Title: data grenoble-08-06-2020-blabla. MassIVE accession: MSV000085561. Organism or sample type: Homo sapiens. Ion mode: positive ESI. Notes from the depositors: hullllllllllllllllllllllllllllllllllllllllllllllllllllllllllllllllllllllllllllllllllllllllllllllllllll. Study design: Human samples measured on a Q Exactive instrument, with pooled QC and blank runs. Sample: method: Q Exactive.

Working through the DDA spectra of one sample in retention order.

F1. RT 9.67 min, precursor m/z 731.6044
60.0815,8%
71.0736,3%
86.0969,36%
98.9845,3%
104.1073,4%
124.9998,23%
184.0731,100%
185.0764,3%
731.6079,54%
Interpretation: Fragments are those of a sphingomyelin. Mass fits SM 36:1;O2, C41H83N2O6P, as [M+H]+.
Annotated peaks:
  60.0815 C3H10N+
  86.0969 C5H12N+
  104.1073 C5H14NO+
  124.9998 C2H6O4P+
  184.0731 C5H15NO4P+
  731.6079 precursor

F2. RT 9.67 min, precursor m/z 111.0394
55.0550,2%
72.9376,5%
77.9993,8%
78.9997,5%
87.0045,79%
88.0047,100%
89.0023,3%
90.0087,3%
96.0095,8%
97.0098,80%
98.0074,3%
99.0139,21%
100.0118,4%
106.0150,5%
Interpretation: Unknown.

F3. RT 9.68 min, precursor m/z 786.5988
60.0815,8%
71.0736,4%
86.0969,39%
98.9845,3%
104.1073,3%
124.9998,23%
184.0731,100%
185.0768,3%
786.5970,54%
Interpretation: [M+H]+ of PC 36:2, C44H84NO8P (rule-based lipid annotation).
Annotated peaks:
  60.0815 C3H10N+
  86.0969 C5H12N+
  124.9998 C2H6O4P+
  184.0731 C5H15NO4P+
  786.5970 precursor

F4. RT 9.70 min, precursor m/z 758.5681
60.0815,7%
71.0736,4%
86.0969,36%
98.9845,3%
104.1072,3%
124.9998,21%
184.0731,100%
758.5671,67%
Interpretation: [M+H]+ of PC 34:2, C42H80NO8P (rule-based lipid annotation).
Annotated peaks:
  60.0815 C3H10N+
  86.0969 C5H12N+
  124.9998 C2H6O4P+
  184.0731 C5H15NO4P+
  758.5671 precursor

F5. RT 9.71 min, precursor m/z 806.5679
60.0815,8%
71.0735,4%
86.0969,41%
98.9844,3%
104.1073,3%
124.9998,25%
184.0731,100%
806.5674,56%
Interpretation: Lipid: PC 38:6 (C46H80NO8P, [M+H]+). Only the total of carbons and double bonds is known.
Annotated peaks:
  60.0815 C3H10N+
  86.0969 C5H12N+
  124.9998 C2H6O4P+
  184.0731 C5H15NO4P+
  806.5674 precursor

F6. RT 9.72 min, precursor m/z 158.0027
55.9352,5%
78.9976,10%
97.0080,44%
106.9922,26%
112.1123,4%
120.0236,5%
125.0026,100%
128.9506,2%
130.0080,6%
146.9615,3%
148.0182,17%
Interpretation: No annotation.

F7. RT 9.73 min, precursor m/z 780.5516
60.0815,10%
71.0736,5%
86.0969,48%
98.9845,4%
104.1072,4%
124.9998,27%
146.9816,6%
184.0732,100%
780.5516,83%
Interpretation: Composition C44H79NO8P+; not identified further. Likely class: Glycerophospholipids.
Annotated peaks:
  60.0815 C3H10N+
  86.0969 C5H12N+
  124.9998 C2H6O4P+
  184.0732 C5H15NO4P+
  780.5516 precursor

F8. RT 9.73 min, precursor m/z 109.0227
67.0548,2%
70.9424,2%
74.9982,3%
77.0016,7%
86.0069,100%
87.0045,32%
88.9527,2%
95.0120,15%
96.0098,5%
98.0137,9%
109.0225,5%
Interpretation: Not annotated.

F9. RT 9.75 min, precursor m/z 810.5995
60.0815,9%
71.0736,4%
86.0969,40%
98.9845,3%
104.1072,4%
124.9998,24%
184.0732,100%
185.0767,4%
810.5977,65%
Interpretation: phosphatidylcholine; PC 38:4; C46H84NO8P; [M+H]+.
Annotated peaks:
  60.0815 C3H10N+
  86.0969 C5H12N+
  124.9998 C2H6O4P+
  184.0732 C5H15NO4P+
  810.5977 precursor

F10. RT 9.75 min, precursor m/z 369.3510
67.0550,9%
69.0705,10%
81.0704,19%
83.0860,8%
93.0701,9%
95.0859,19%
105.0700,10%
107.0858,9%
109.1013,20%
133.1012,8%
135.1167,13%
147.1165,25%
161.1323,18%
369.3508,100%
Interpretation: Composition C27H45+; not identified further. Likely class: Steroids and steroid derivatives.
Structure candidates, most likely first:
  Cholestan-3-One, CC(C)CCCC(C)C1CCC2C3CCC4CC(=O)CCC4(C)C3CCC12C as [M+H-H2O]+, p=18%
  5-beta-cholestan-3-beta,6-beta-diol, CC(C)CCCC(C)C1CCC2C3CC(O)C4CC(O)CCC4(C)C3CCC12C as [M+H-2H2O]+, p=7%
  5beta-cholestane-3alpha,7alpha-diol, CC(C)CCCC(C)C1CCC2C3C(O)CC4CC(O)CCC4(C)C3CCC12C as [M+H-2H2O]+, p=6%
  5alpha-Hydroxycholesterol, CC(C)CCCC(C)C1CCC2C3CCC4(O)CC(O)CCC4(C)C3CCC12C as [M+H-2H2O]+, p=6%
  CC(C)CCCC(C)C1CCC2C3CCC4CC(O)CC(O)C4(C)C3CCC12C as [M+H-2H2O]+, p=5%
  not listed, p=58%
Annotated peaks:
  67.0550 C5H7+
  69.0705 C5H9+
  81.0704 C6H9+
  83.0860 C6H11+
  93.0701 C7H9+
  95.0859 C7H11+
  105.0700 C8H9+
  107.0858 C8H11+
  109.1013 C8H13+
  133.1012 C10H13+
  135.1167 C10H15+
  147.1165 C11H15+
  161.1323 C12H17+
  369.3508 precursor

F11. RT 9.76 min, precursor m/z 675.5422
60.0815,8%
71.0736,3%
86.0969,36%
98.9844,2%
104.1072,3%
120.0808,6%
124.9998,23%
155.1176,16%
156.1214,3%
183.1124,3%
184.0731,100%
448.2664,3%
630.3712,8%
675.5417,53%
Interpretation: Level 3: SM 32:1;O2 | C37H75N2O6P | [M+H]+. Sum composition; the individual chains are not resolved.
Annotated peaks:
  60.0815 C3H10N+
  86.0969 C5H12N+
  120.0808 C8H10N+
  124.9998 C2H6O4P+
  155.1176 C8H15N2O+
  184.0731 C5H15NO4P+
  675.5417 precursor

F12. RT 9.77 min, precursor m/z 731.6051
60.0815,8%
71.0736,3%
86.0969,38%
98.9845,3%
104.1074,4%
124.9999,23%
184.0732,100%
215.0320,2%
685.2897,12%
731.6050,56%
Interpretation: Level 3: SM 36:1;O2 | C41H83N2O6P | [M+H]+.
Annotated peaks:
  60.0815 C3H10N+
  86.0969 C5H12N+
  124.9999 C2H6O4P+
  184.0732 C5H15NO4P+
  731.6050 precursor

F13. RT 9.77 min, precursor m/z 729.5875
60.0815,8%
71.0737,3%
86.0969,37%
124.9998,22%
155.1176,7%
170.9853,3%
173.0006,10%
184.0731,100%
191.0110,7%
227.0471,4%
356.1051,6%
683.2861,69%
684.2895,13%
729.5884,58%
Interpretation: Level 3: SM 36:2;O2 | C41H81N2O6P | [M+H]+.
Annotated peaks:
  60.0815 C3H10N+
  86.0969 C5H12N+
  124.9998 C2H6O4P+
  155.1176 C8H15N2O+
  173.0006 C6H6O4P+
  184.0731 C5H15NO4P+
  191.0110 C6H8O5P+
  729.5884 precursor

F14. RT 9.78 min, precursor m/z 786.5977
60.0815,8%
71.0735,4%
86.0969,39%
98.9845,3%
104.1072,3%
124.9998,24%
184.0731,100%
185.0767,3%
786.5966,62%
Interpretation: PC 36:2, C44H84NO8P, [M+H]+; phosphatidylcholine by its class-specific fragments.
Annotated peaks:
  60.0815 C3H10N+
  86.0969 C5H12N+
  124.9998 C2H6O4P+
  184.0731 C5H15NO4P+
  786.5966 precursor

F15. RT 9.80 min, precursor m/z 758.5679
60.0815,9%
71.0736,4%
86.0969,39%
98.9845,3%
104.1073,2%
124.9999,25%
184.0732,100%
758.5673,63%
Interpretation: PC 34:2, C42H80NO8P, [M+H]+; phosphatidylcholine by its class-specific fragments. Only the total of carbons and double bonds is known.
Annotated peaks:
  60.0815 C3H10N+
  86.0969 C5H12N+
  124.9999 C2H6O4P+
  184.0732 C5H15NO4P+
  758.5673 precursor

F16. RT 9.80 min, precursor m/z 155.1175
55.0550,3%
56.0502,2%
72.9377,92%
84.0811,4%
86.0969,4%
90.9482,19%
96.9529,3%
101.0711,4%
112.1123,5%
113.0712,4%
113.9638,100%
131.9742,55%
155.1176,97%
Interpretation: Unassigned.

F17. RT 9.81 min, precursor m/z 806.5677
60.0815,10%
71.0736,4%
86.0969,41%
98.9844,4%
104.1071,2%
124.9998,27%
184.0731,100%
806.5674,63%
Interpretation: Level 3: PC 38:6 | C46H80NO8P | [M+H]+.
Annotated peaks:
  60.0815 C3H10N+
  86.0969 C5H12N+
  124.9998 C2H6O4P+
  184.0731 C5H15NO4P+
  806.5674 precursor

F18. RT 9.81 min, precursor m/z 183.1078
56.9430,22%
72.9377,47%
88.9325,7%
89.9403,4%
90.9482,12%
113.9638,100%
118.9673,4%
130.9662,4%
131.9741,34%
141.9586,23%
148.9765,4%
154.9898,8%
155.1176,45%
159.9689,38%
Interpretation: Not annotated.

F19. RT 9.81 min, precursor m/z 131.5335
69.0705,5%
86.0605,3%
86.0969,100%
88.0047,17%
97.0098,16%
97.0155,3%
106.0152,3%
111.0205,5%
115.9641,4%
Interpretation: Unknown.

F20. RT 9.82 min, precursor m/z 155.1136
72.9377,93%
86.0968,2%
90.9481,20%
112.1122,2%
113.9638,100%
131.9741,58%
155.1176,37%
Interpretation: Unknown.

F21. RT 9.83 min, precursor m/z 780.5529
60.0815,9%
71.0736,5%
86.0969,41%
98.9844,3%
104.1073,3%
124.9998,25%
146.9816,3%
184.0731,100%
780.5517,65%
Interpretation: Composition C44H79NO8P+; not identified further. Likely class: Glycerophospholipids.
Annotated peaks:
  60.0815 C3H10N+
  86.0969 C5H12N+
  124.9998 C2H6O4P+
  184.0731 C5H15NO4P+
  780.5517 precursor

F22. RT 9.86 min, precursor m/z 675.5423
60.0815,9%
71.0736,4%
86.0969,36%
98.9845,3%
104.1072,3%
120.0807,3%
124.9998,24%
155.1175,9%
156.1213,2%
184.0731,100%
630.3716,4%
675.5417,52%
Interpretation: Lipid: SM 32:1;O2 (C37H75N2O6P, [M+H]+).
Annotated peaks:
  60.0815 C3H10N+
  86.0969 C5H12N+
  124.9998 C2H6O4P+
  155.1175 C8H15N2O+
  184.0731 C5H15NO4P+
  675.5417 precursor

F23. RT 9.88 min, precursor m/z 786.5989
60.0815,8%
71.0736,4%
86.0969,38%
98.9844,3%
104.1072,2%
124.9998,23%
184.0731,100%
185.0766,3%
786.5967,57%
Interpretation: [M+H]+ of PC 36:2, C44H84NO8P (rule-based lipid annotation).
Annotated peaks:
  60.0815 C3H10N+
  86.0969 C5H12N+
  124.9998 C2H6O4P+
  184.0731 C5H15NO4P+
  786.5967 precursor

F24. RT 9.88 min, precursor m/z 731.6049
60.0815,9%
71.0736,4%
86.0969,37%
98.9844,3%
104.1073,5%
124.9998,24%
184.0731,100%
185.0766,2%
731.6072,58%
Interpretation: [M+H]+ of SM 36:1;O2, C41H83N2O6P (rule-based lipid annotation).
Annotated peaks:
  60.0815 C3H10N+
  86.0969 C5H12N+
  104.1073 C5H14NO+
  124.9998 C2H6O4P+
  184.0731 C5H15NO4P+
  731.6072 precursor

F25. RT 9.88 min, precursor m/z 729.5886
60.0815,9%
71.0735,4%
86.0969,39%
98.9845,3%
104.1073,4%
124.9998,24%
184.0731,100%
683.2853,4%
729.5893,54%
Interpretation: Fragments are those of a sphingomyelin. Mass fits SM 36:2;O2, C41H81N2O6P, as [M+H]+.
Annotated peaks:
  60.0815 C3H10N+
  86.0969 C5H12N+
  124.9998 C2H6O4P+
  184.0731 C5H15NO4P+
  729.5893 precursor

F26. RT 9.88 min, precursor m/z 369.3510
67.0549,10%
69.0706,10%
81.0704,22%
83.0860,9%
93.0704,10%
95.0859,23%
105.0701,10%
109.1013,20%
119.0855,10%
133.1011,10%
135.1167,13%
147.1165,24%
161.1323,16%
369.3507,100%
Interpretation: Composition C27H45+; not identified further. Likely class: Steroids and steroid derivatives.
Structure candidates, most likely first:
  Cholestan-3-One, CC(C)CCCC(C)C1CCC2C3CCC4CC(=O)CCC4(C)C3CCC12C as [M+H-H2O]+, p=18%
  5-beta-cholestan-3-beta,6-beta-diol, CC(C)CCCC(C)C1CCC2C3CC(O)C4CC(O)CCC4(C)C3CCC12C as [M+H-2H2O]+, p=7%
  5beta-cholestane-3alpha,7alpha-diol, CC(C)CCCC(C)C1CCC2C3C(O)CC4CC(O)CCC4(C)C3CCC12C as [M+H-2H2O]+, p=6%
  5alpha-Hydroxycholesterol, CC(C)CCCC(C)C1CCC2C3CCC4(O)CC(O)CCC4(C)C3CCC12C as [M+H-2H2O]+, p=6%
  CC(C)CCCC(C)C1CCC2C3CCC4CC(O)CC(O)C4(C)C3CCC12C as [M+H-2H2O]+, p=5%
  not listed, p=58%
Annotated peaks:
  67.0549 C5H7+
  69.0706 C5H9+
  81.0704 C6H9+
  83.0860 C6H11+
  93.0704 C7H9+
  95.0859 C7H11+
  105.0701 C8H9+
  109.1013 C8H13+
  119.0855 C9H11+
  133.1011 C10H13+
  135.1167 C10H15+
  147.1165 C11H15+
  161.1323 C12H17+
  369.3507 precursor

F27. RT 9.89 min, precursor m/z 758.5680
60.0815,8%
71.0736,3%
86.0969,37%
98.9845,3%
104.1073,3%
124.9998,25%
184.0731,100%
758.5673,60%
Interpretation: PC 34:2, C42H80NO8P, [M+H]+; phosphatidylcholine by its class-specific fragments.
Annotated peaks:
  60.0815 C3H10N+
  86.0969 C5H12N+
  124.9998 C2H6O4P+
  184.0731 C5H15NO4P+
  758.5673 precursor

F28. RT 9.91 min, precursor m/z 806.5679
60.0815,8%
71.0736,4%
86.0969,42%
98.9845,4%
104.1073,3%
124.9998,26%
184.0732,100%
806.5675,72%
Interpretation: [M+H]+ of PC 38:6, C46H80NO8P (rule-based lipid annotation).
Annotated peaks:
  60.0815 C3H10N+
  86.0969 C5H12N+
  124.9998 C2H6O4P+
  184.0732 C5H15NO4P+
  806.5675 precursor

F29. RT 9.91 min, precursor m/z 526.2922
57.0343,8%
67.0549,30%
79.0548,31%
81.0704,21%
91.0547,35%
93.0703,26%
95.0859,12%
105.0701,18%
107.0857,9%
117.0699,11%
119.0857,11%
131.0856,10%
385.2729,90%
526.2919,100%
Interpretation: Level 3: LPE 22:6 | C27H44NO7P | [M+H]+. The chain is known only by its carbons and double bonds.
Annotated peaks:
  57.0343 C3H5O+
  67.0549 C5H7+
  79.0548 C6H7+
  81.0704 C6H9+
  91.0547 C7H7+
  93.0703 C7H9+
  95.0859 C7H11+
  105.0701 C8H9+
  107.0857 C8H11+
  117.0699 C9H9+
  119.0857 C9H11+
  131.0856 C10H11+
  526.2919 precursor

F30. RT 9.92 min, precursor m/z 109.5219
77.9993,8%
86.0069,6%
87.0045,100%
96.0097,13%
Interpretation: Unassigned.

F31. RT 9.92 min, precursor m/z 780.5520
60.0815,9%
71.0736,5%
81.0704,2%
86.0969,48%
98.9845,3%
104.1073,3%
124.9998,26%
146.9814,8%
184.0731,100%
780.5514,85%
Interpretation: Composition C44H79NO8P+; not identified further. Likely class: Glycerophospholipids.
Annotated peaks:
  60.0815 C3H10N+
  86.0969 C5H12N+
  124.9998 C2H6O4P+
  184.0731 C5H15NO4P+
  780.5514 precursor

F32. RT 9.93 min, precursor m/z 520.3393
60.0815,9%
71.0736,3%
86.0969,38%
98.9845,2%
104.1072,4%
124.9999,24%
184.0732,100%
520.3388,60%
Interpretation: LPC 18:2, C26H50NO7P, [M+H]+; lysophosphatidylcholine by its class-specific fragments.
Annotated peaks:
  60.0815 C3H10N+
  86.0969 C5H12N+
  124.9999 C2H6O4P+
  184.0732 C5H15NO4P+
  520.3388 precursor

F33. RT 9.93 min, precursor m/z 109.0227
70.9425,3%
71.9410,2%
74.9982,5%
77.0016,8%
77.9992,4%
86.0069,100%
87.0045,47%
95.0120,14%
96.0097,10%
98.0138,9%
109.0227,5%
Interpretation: Unassigned.
